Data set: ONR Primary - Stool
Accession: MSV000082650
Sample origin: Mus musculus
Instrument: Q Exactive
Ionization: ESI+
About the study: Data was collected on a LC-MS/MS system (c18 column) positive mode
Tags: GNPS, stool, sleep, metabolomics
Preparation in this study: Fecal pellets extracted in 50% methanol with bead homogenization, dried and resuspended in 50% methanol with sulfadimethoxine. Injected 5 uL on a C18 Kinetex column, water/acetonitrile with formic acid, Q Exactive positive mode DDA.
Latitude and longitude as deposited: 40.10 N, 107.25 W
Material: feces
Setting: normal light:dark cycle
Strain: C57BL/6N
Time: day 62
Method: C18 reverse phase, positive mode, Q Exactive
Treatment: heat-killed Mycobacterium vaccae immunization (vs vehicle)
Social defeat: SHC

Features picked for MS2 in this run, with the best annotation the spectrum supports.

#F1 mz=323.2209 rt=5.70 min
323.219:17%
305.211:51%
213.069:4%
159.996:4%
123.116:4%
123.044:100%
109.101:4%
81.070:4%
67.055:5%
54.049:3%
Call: Ion C19H31O4+, likely [M+H]+ of C19H30O4; structure open. (p = 0.94).
Peak assignments: 323.219 C19H31O4+ (precursor); 305.211 C19H29O3+ (H2O lost); 123.044 C7H7O2+; 67.055 C5H7+
Chance of each structure for C19H30O4 [M+H]+: O=C(O)CCCCCCCCCCCCc1cc(O)cc(O)c1 (in silico), p=0.17; something else, p=0.83

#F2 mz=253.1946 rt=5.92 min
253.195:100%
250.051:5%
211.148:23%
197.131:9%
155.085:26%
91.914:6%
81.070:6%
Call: Ion formula C19H25+; adduct and structure open. (p = 1.00).
Peak assignments: 253.195 C19H25+ (precursor); 211.148 C16H19+ (C3H6 lost); 155.085 C12H11+ (C7H14 lost); 81.070 C6H9+ (C13H16 lost)

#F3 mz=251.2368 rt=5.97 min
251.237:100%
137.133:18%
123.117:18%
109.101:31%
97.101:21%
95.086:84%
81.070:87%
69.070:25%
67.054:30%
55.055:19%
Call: Ion formula C17H31O+; adduct and structure open. (p = 1.00).
Peak assignments: 251.237 C17H31O+ (precursor); 137.133 C10H17+ (C7H14O lost); 123.117 C9H15+ (C8H16O lost); 109.101 C8H13+ (C9H18O lost); 97.101 C7H13+ (C10H18O lost); 95.086 C7H11+ (C10H20O lost); 81.070 C6H9+ (C11H22O lost); 69.070 C5H9+ (C12H22O lost); 67.054 C5H7+ (C12H24O lost); 55.055 C4H7+ (C13H24O lost)

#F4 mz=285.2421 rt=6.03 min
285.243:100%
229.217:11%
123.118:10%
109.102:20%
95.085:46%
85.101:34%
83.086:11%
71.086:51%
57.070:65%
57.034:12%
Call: MG 14:0, C17H34O4, [M+H-H2O]+ (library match). Belongs to monoacylglycerol.
Peak assignments: 285.243 C17H33O3+ (precursor); 229.217 C14H29O2+ (C3H4O lost); 123.118 C9H15+ (C8H18O3 lost); 109.102 C8H13+ (C9H20O3 lost); 95.085 C7H11+ (C10H22O3 lost); 85.101 C6H13+; 83.086 C6H11+; 71.086 C5H11+; 57.070 C4H9+; 57.034 C3H5O+

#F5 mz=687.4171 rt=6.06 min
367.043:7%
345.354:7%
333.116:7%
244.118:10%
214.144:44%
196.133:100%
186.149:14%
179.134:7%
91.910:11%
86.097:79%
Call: Ion C33H59N4O11+, likely [M+NH4]+ of C33H55N3O11; structure open. Class: Peptidomimetics. (p = 0.90).
Peak assignments: 244.118 C11H18NO5+; 214.144 C11H20NO3+; 196.133 C11H18NO2+; 186.149 C10H20NO2+; 86.097 C5H12N+
Chance of each structure for C33H55N3O11 [M+NH4]+: CC(C)C1OC(=O)C(C(C)C)N(C)C(=O)C(C(C)C)OC(=O)C(C(C)C(=O)O)N(C)C(=O)C(C(C)C)OC(=O)C(C(C)C)N(C)C1=O (in silico), p=0.20; CC(C)C1OC(=O)C(C(C)C)N(C)C(=O)C(C(C)C)OC(=O)C(C(C)C)N(C)C(=O)C(C(C)C(=O)O)OC(=O)C(C(C)C)N(C)C1=O (in silico), p=0.03; something else, p=0.77

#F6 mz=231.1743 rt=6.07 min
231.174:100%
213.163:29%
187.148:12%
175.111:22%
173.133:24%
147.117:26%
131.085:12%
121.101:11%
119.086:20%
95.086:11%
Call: Ion formula C16H23O+; adduct and structure open. (p = 1.00).
Peak assignments: 231.174 C16H23O+ (precursor); 213.163 C16H21+ (H2O lost); 187.148 C14H19+ (C2H4O lost); 175.111 C12H15O+ (C4H8 lost); 173.133 C13H17+ (C3H6O lost); 147.117 C11H15+ (C5H8O lost); 131.085 C10H11+ (C6H12O lost); 121.101 C9H13+ (C7H10O lost); 119.086 C9H11+ (C7H12O lost); 95.086 C7H11+ (C9H12O lost)

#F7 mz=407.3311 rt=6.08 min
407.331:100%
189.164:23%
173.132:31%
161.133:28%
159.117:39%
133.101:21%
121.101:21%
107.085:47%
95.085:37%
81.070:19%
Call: Ion formula C29H43O+; adduct and structure open. (p = 0.99).
Peak assignments: 407.331 C29H43O+ (precursor); 189.164 C14H21+; 173.132 C13H17+; 161.133 C12H17+; 159.117 C12H15+; 133.101 C10H13+; 121.101 C9H13+; 107.085 C8H11+; 95.085 C7H11+; 81.070 C6H9+

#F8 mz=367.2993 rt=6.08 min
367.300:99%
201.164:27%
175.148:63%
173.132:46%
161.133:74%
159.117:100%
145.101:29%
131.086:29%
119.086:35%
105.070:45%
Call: Ion formula C26H39O+; adduct and structure open. (p = 0.94).
Peak assignments: 367.300 C26H39O+ (precursor); 201.164 C15H21+ (C11H18O lost); 175.148 C13H19+ (C13H20O lost); 173.132 C13H17+ (C13H22O lost); 161.133 C12H17+; 159.117 C12H15+; 145.101 C11H13+; 131.086 C10H11+; 119.086 C9H11+; 105.070 C8H9+

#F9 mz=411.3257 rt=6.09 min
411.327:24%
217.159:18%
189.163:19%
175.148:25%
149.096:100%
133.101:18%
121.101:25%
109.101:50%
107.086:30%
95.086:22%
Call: Ion formula C28H43O2+; adduct and structure open. (p = 0.99).
Peak assignments: 411.327 C28H43O2+ (precursor); 217.159 C15H21O+ (C13H22O lost); 189.163 C14H21+; 175.148 C13H19+; 149.096 C10H13O+; 133.101 C10H13+; 121.101 C9H13+; 109.101 C8H13+; 107.086 C8H11+; 95.086 C7H11+

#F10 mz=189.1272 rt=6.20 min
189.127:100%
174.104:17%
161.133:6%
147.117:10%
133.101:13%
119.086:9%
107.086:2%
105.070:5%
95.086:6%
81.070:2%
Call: Ion formula C13H17O+; adduct and structure open. (p = 0.99).
Peak assignments: 189.127 C13H17O+ (precursor); 174.104 C12H14O+•; 161.133 C12H17+ (CO lost); 147.117 C11H15+ (C2H2O lost); 133.101 C10H13+ (C3H4O lost); 119.086 C9H11+ (C4H6O lost); 107.086 C8H11+ (C5H6O lost); 105.070 C8H9+ (C5H8O lost); 95.086 C7H11+ (C6H6O lost); 81.070 C6H9+ (C7H8O lost)

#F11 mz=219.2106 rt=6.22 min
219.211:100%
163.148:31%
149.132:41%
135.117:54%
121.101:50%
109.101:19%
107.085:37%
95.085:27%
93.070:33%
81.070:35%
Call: Ion formula C16H27+; adduct and structure open. (p = 1.00).
Peak assignments: 219.211 C16H27+ (precursor); 163.148 C12H19+ (C4H8 lost); 149.132 C11H17+ (C5H10 lost); 135.117 C10H15+ (C6H12 lost); 121.101 C9H13+ (C7H14 lost); 109.101 C8H13+ (C8H14 lost); 107.085 C8H11+ (C8H16 lost); 95.085 C7H11+ (C9H16 lost); 93.070 C7H9+ (C9H18 lost); 81.070 C6H9+ (C10H18 lost)

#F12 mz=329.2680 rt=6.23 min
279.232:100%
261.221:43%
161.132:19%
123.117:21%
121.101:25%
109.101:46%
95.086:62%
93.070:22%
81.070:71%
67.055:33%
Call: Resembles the [M+H]+ spectrum of 8-hydroxy-8-(3-octyloxiran-2-yl)octanoic acid (CCCCCCCCC1OC1C(O)CCCCCCC(=O)O, m/z 315.2530); the precursor differs by +CH2. Formula C19H36O4, [M+H]+. Most simply one more CH2 (methylated form or homolog), position undetermined. The link is tentative.
Peak assignments: 279.232 C18H31O2+ (CH6O2 lost); 261.221 C18H29O+ (CH8O3 lost); 161.132 C12H17+ (C7H20O4 lost); 123.117 C9H15+; 121.101 C9H13+; 109.101 C8H13+; 95.086 C7H11+; 93.070 C7H9+; 81.070 C6H9+

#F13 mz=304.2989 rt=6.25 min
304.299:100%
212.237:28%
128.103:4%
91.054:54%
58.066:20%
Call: [M]+ of C21H38N: Benzododecinium, CCCCCCCCCCCC[N+](C)(C)Cc1ccccc1, or an isomer much like it. Class: Benzene and substituted derivatives. (p = 0.97).
Peak assignments: 304.299 C21H38N+ (precursor); 212.237 C14H30N+ (C7H8 lost); 91.054 C7H7+; 58.066 C3H8N+
Chance of each structure for C21H38N [M]+: Benzododecinium, CCCCCCCCCCCC[N+](C)(C)Cc1ccccc1, p=0.97; something else, p=0.03

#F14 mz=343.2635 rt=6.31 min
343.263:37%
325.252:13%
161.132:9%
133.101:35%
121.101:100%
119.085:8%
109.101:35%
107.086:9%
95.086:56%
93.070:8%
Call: Best ion formula, uncertain: C23H35O2+. (p = 0.69).
Peak assignments: 343.263 C23H35O2+ (precursor); 325.252 C23H33O+ (H2O lost); 161.132 C12H17+ (C11H18O2 lost); 133.101 C10H13+; 121.101 C9H13+; 119.085 C9H11+; 109.101 C8H13+; 107.086 C8H11+; 95.086 C7H11+; 93.070 C7H9+

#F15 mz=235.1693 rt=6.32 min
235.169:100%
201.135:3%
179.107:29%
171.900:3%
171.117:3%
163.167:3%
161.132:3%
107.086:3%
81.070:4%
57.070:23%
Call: Ion formula C15H23O2+; adduct and structure open. (p = 1.00).
Peak assignments: 235.169 C15H23O2+ (precursor); 179.107 C11H15O2+ (C4H8 lost); 171.117 C13H15+ (C2H8O2 lost); 161.132 C12H17+ (C3H6O2 lost); 107.086 C8H11+ (C7H12O2 lost); 81.070 C6H9+ (C9H14O2 lost); 57.070 C4H9+ (C11H14O2 lost)

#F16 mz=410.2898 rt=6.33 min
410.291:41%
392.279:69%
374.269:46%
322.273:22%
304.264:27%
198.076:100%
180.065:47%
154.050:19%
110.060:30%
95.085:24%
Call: Ion formula C23H40NO5+; adduct and structure open. (p = 0.96).
Peak assignments: 410.291 C23H40NO5+ (precursor); 392.279 C23H38NO4+ (H2O lost); 374.269 C23H36NO3+ (2 H2O lost); 322.273 C20H36NO2+ (C3H4O3 lost); 304.264 C20H34NO+ (C3H6O4 lost); 198.076 C9H12NO4+; 180.065 C9H10NO3+; 154.050 C7H8NO3+; 110.060 C6H8NO+; 95.085 C7H11+

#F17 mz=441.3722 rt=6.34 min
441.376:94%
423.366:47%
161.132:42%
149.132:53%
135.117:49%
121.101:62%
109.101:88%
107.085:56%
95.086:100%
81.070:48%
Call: Level 2: 22-Hydoxy-2-hopen-1-one | C30H48O2 | [M+H]+ | CC(C)(O)C1CCC2(C)C1CCC1(C)C2CCC2C3(C)C(=O)C=CC(C)(C)C3CCC21C The spectrum does not separate it from Soyaspongenol C (CC1(C)C=CC2(C)CCC3(C)C(=CCC4C5(C)CCC(O)C(C)(CO)C5CCC43C)C2C1).
Peak assignments: 441.376 C30H49O2+ (precursor); 161.132 C12H17+; 149.132 C11H17+; 135.117 C10H15+; 121.101 C9H13+; 109.101 C8H13+; 107.085 C8H11+; 95.086 C7H11+; 81.070 C6H9+

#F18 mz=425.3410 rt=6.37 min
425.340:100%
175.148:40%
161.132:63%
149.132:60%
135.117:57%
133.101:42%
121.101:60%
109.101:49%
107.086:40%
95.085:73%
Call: Ion formula C29H45O2+; adduct and structure open. (p = 1.00).
Peak assignments: 425.340 C29H45O2+ (precursor); 175.148 C13H19+; 161.132 C12H17+; 149.132 C11H17+; 135.117 C10H15+; 133.101 C10H13+; 121.101 C9H13+; 109.101 C8H13+; 107.086 C8H11+; 95.085 C7H11+

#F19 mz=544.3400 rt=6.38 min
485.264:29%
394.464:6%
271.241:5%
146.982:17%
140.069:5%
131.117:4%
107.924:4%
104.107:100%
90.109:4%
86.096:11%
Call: Ion C26H52NNaO7P+, likely [M+Na]+ of C26H52NO7P; structure open. Class: Glycerophospholipids. (p = 0.96).
Peak assignments: 485.264 C23H43NaO7P+ (C3H9N lost); 271.241 C20H31+; 146.982 C2H5NaO4P+; 140.069 C5H11NNaO2+; 104.107 C5H14NO+; 86.096 C5H12N+

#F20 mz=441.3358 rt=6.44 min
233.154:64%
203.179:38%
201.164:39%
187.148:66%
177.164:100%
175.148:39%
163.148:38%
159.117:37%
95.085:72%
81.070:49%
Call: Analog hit: 24-oxocholesterol (LMST01010133) | CC(C)C(=O)CCC(C)C1CCC2C3CC=C4CC(O)CCC4(C)C3CCC12C | [M+H-H2O]+ | delta +58.0055 | +C2H2O2. That gives C29H45O3+. The link is tentative.
Peak assignments: 233.154 C15H21O2+; 203.179 C15H23+; 201.164 C15H21+; 187.148 C14H19+; 177.164 C13H21+; 175.148 C13H19+; 163.148 C12H19+; 159.117 C12H15+; 95.085 C7H11+; 81.070 C6H9+

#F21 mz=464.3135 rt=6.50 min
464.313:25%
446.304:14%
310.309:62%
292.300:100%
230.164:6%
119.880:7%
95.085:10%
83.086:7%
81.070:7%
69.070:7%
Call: [M+H]+ of LPE O-18:2, C23H46NO6P. (p = 0.94).
Peak assignments: 464.313 C23H47NO6P+ (precursor); 446.304 C23H45NO5P+ (H2O lost); 292.300 C20H38N+ (C3H9O6P lost); 95.085 C7H11+; 83.086 C6H11+; 81.070 C6H9+; 69.070 C5H9+

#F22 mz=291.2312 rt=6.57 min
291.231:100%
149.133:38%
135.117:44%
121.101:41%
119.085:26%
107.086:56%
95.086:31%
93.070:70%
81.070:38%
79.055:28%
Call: Ion formula C19H31O2+; adduct and structure open. Class: Fatty Acyls. (p = 1.00).
Peak assignments: 291.231 C19H31O2+ (precursor); 149.133 C11H17+ (C8H14O2 lost); 135.117 C10H15+ (C9H16O2 lost); 121.101 C9H13+ (C10H18O2 lost); 119.085 C9H11+ (C10H20O2 lost); 107.086 C8H11+ (C11H20O2 lost); 95.086 C7H11+ (C12H20O2 lost); 93.070 C7H9+ (C12H22O2 lost); 81.070 C6H9+; 79.055 C6H7+

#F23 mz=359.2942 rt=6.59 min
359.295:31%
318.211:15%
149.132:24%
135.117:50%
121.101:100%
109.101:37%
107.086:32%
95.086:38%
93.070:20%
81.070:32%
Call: Ion formula C24H39O2+; adduct and structure open. Class: Steroids and steroid derivatives. (p = 1.00).
Peak assignments: 359.295 C24H39O2+ (precursor); 149.132 C11H17+; 135.117 C10H15+; 121.101 C9H13+; 109.101 C8H13+; 107.086 C8H11+; 95.086 C7H11+; 93.070 C7H9+; 81.070 C6H9+

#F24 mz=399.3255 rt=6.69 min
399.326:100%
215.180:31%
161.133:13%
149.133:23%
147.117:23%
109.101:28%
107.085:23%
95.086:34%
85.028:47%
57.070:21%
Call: Ion formula C27H43O2+; adduct and structure open. Class: Steroids and steroid derivatives. (p = 1.00).
Peak assignments: 399.326 C27H43O2+ (precursor); 215.180 C16H23+ (C11H20O2 lost); 161.133 C12H17+; 149.133 C11H17+; 147.117 C11H15+; 109.101 C8H13+; 107.085 C8H11+; 95.086 C7H11+; 85.028 C4H5O2+; 57.070 C4H9+

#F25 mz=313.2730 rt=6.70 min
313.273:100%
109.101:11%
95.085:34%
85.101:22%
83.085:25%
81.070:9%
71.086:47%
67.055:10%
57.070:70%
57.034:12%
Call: Ion formula C19H37O3+; adduct and structure open. Class: Glycerolipids. (p = 1.00).
Peak assignments: 313.273 C19H37O3+ (precursor); 109.101 C8H13+; 95.085 C7H11+; 85.101 C6H13+; 83.085 C6H11+; 81.070 C6H9+; 71.086 C5H11+; 67.055 C5H7+; 57.070 C4H9+; 57.034 C3H5O+

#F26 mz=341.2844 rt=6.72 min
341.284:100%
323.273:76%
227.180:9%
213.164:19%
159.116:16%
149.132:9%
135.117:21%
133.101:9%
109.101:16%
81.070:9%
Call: Ion formula C24H37O+; adduct and structure open. Class: Steroids and steroid derivatives. (p = 1.00).
Peak assignments: 341.284 C24H37O+ (precursor); 323.273 C24H35+ (H2O lost); 227.180 C17H23+ (C7H14O lost); 213.164 C16H21+ (C8H16O lost); 159.116 C12H15+ (C12H22O lost); 149.132 C11H17+ (C13H20O lost); 135.117 C10H15+; 133.101 C10H13+; 109.101 C8H13+; 81.070 C6H9+
Chance of each structure: CC(CCC=O)C1CCC2C3CCC4CC(O)CCC4(C)C3=CCC12C as [M+H-H2O]+, p=0.04; CC(=O)CCCC1CCC2C3CC=C4CC(O)CCC4(C)C3CCC12C as [M+H-H2O]+, p=0.03; Lithocholic acid, CC(CCC(=O)O)C1CCC2C3CCC4CC(O)CCC4(C)C3CCC12C as [M+H-2H2O]+, p=0.03; something else, p=0.90

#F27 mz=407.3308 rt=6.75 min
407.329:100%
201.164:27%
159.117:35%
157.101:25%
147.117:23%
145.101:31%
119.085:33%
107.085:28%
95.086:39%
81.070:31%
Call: Ion formula C29H43O+; adduct and structure open. Class: Prenol lipids. (p = 0.94).
Peak assignments: 407.329 C29H43O+ (precursor); 201.164 C15H21+; 159.117 C12H15+; 157.101 C12H13+; 147.117 C11H15+; 145.101 C11H13+; 119.085 C9H11+; 107.085 C8H11+; 95.086 C7H11+; 81.070 C6H9+

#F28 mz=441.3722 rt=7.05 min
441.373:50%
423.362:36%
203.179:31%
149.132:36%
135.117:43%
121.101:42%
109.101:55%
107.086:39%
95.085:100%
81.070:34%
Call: Ion formula C30H49O2+; adduct and structure open. Class: Prenol lipids. (p = 1.00).
Peak assignments: 441.373 C30H49O2+ (precursor); 423.362 C30H47O+ (H2O lost); 203.179 C15H23+; 149.132 C11H17+; 135.117 C10H15+; 121.101 C9H13+; 109.101 C8H13+; 107.086 C8H11+; 95.085 C7H11+; 81.070 C6H9+

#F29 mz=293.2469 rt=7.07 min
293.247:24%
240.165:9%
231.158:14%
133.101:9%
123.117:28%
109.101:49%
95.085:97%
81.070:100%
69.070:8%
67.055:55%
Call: Ion formula C19H33O2+; adduct and structure open. Class: Fatty Acyls. (p = 1.00).
Peak assignments: 293.247 C19H33O2+ (precursor); 133.101 C10H13+ (C9H20O2 lost); 123.117 C9H15+ (C10H18O2 lost); 109.101 C8H13+ (C11H20O2 lost); 95.085 C7H11+ (C12H22O2 lost); 81.070 C6H9+; 69.070 C5H9+; 67.055 C5H7+

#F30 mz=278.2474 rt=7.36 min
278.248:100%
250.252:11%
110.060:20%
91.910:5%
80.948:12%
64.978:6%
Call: Ion formula C18H32NO+; adduct and structure open. (p = 0.96).
Peak assignments: 278.248 C18H32NO+ (precursor); 250.252 C17H32N+ (CO lost); 110.060 C6H8NO+ (C12H24 lost)
Chance of each structure for C18H31NO [M+H]+: 4-dodecoxyaniline, CCCCCCCCCCCCOc1ccc(N)cc1, p=0.27; 3-dodecoxyaniline, CCCCCCCCCCCCOc1cccc(N)c1, p=0.03; something else, p=0.70

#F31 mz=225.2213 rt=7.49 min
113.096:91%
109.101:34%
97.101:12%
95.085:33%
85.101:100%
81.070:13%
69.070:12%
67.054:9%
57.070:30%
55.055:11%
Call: Ion formula C15H29O+; adduct and structure open. (p = 0.99).
Peak assignments: 113.096 C7H13O+ (C8H16 lost); 109.101 C8H13+ (C7H16O lost); 97.101 C7H13+ (C8H16O lost); 95.085 C7H11+ (C8H18O lost); 85.101 C6H13+ (C9H16O lost); 81.070 C6H9+ (C9H20O lost); 69.070 C5H9+ (C10H20O lost); 67.054 C5H7+ (C10H22O lost); 57.070 C4H9+ (C11H20O lost); 55.055 C4H7+ (C11H22O lost)

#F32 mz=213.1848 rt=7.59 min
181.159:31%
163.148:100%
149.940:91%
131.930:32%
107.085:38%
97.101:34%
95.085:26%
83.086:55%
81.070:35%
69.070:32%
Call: Ion formula C13H25O2+; adduct and structure open. (p = 0.94).
Peak assignments: 181.159 C12H21O+ (CH4O lost); 163.148 C12H19+ (CH6O2 lost); 107.085 C8H11+ (C5H14O2 lost); 97.101 C7H13+ (C6H12O2 lost); 95.085 C7H11+ (C6H14O2 lost); 83.086 C6H11+ (C7H14O2 lost); 81.070 C6H9+ (C7H16O2 lost); 69.070 C5H9+ (C8H16O2 lost)

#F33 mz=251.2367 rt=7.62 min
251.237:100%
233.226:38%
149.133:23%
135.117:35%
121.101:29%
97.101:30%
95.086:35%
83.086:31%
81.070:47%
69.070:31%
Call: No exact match. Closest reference: FA 16:1 ([M+H-H2O]+ 237.2213), shifted by +14.0157 (+CH2). That gives C17H31O+. Reads as one more CH2 (methylated form or homolog).
Peak assignments: 251.237 C17H31O+ (precursor); 233.226 C17H29+ (H2O lost); 149.133 C11H17+ (C6H14O lost); 135.117 C10H15+ (C7H16O lost); 121.101 C9H13+ (C8H18O lost); 97.101 C7H13+ (C10H18O lost); 95.086 C7H11+ (C10H20O lost); 83.086 C6H11+ (C11H20O lost); 81.070 C6H9+ (C11H22O lost); 69.070 C5H9+ (C12H22O lost)

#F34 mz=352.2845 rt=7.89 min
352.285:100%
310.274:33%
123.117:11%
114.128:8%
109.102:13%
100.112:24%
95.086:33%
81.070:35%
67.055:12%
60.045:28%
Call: Ion formula C21H38NO3+; adduct and structure open. (p = 0.99).
Peak assignments: 352.285 C21H38NO3+ (precursor); 310.274 C19H36NO2+ (C2H2O lost); 123.117 C9H15+; 114.128 C7H16N+; 109.102 C8H13+; 100.112 C6H14N+; 95.086 C7H11+; 81.070 C6H9+; 67.055 C5H7+; 60.045 C2H6NO+

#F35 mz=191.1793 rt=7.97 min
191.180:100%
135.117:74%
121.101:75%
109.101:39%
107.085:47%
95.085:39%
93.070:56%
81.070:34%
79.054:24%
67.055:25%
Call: Ion formula C14H23+; adduct and structure open. (p = 1.00).
Peak assignments: 191.180 C14H23+ (precursor); 135.117 C10H15+ (C4H8 lost); 121.101 C9H13+ (C5H10 lost); 109.101 C8H13+ (C6H10 lost); 107.085 C8H11+ (C6H12 lost); 95.085 C7H11+ (C7H12 lost); 93.070 C7H9+ (C7H14 lost); 81.070 C6H9+ (C8H14 lost); 79.054 C6H7+ (C8H16 lost); 67.055 C5H7+ (C9H16 lost)

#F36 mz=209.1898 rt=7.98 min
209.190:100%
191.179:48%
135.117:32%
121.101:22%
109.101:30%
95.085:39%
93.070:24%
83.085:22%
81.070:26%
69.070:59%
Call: Ion formula C14H25O+; adduct and structure open. Class: Fatty Acyls. (p = 1.00).
Peak assignments: 209.190 C14H25O+ (precursor); 191.179 C14H23+ (H2O lost); 135.117 C10H15+ (C4H10O lost); 121.101 C9H13+ (C5H12O lost); 109.101 C8H13+ (C6H12O lost); 95.085 C7H11+ (C7H14O lost); 93.070 C7H9+ (C7H16O lost); 83.085 C6H11+ (C8H14O lost); 81.070 C6H9+ (C8H16O lost); 69.070 C5H9+ (C9H16O lost)

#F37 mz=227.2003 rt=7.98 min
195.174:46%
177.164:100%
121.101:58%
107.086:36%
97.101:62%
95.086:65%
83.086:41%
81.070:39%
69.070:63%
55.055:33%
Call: Ion formula C14H27O2+; adduct and structure open. Class: Fatty Acyls. (p = 1.00).
Peak assignments: 195.174 C13H23O+ (CH4O lost); 177.164 C13H21+ (CH6O2 lost); 121.101 C9H13+ (C5H14O2 lost); 107.086 C8H11+ (C6H16O2 lost); 97.101 C7H13+ (C7H14O2 lost); 95.086 C7H11+ (C7H16O2 lost); 83.086 C6H11+ (C8H16O2 lost); 81.070 C6H9+ (C8H18O2 lost); 69.070 C5H9+ (C9H18O2 lost); 55.055 C4H7+ (C10H20O2 lost)

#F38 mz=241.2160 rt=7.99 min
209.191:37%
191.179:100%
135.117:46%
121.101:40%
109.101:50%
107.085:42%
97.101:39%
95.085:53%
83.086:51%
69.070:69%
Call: Ion C15H29O2+, likely [M+H]+ of C15H28O2; structure open. Class: Fatty Acyls. (p = 0.76).
Peak assignments: 209.191 C14H25O+ (CH4O lost); 191.179 C14H23+ (CH6O2 lost); 121.101 C9H13+ (C6H16O2 lost); 109.101 C8H13+ (C7H16O2 lost); 107.085 C8H11+ (C7H18O2 lost); 97.101 C7H13+ (C8H16O2 lost); 95.085 C7H11+ (C8H18O2 lost); 83.086 C6H11+ (C9H18O2 lost); 69.070 C5H9+ (C10H20O2 lost)

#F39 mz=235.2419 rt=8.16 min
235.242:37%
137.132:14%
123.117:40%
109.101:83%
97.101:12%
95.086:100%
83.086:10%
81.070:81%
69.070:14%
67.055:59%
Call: Ion formula C17H31+; adduct and structure open. (p = 1.00).
Peak assignments: 235.242 C17H31+ (precursor); 137.132 C10H17+ (C7H14 lost); 123.117 C9H15+ (C8H16 lost); 109.101 C8H13+ (C9H18 lost); 97.101 C7H13+ (C10H18 lost); 95.086 C7H11+ (C10H20 lost); 83.086 C6H11+ (C11H20 lost); 81.070 C6H9+ (C11H22 lost); 69.070 C5H9+ (C12H22 lost); 67.055 C5H7+ (C12H24 lost)
Chance of each structure: heptadeca-8,10-dien-7-ol, CCCCCCC=CC=CC(O)CCCCCC as [M+H-H2O]+, p=0.07; heptadeca-9,11-dien-8-ol, CCCCCC=CC=CC(O)CCCCCCC as [M+H-H2O]+, p=0.07; heptadeca-7,9-dien-6-ol, CCCCCCCC=CC=CC(O)CCCCC as [M+H-H2O]+, p=0.07; 3Z,6Z,9Z-Heptadecatriene, CCC=CCC=CCC=CCCCCCCC as [M+H]+, p=0.07; something else, p=0.72

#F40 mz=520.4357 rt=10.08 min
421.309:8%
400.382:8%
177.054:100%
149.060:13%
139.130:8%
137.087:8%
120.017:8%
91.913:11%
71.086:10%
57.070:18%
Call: Ion C32H58NO4+, likely [M+NH4]+ of C32H54O4; structure open. (p = 0.95).
Peak assignments: 177.054 C10H9O3+; 149.060 C9H9O2+; 71.086 C5H11+; 57.070 C4H9+
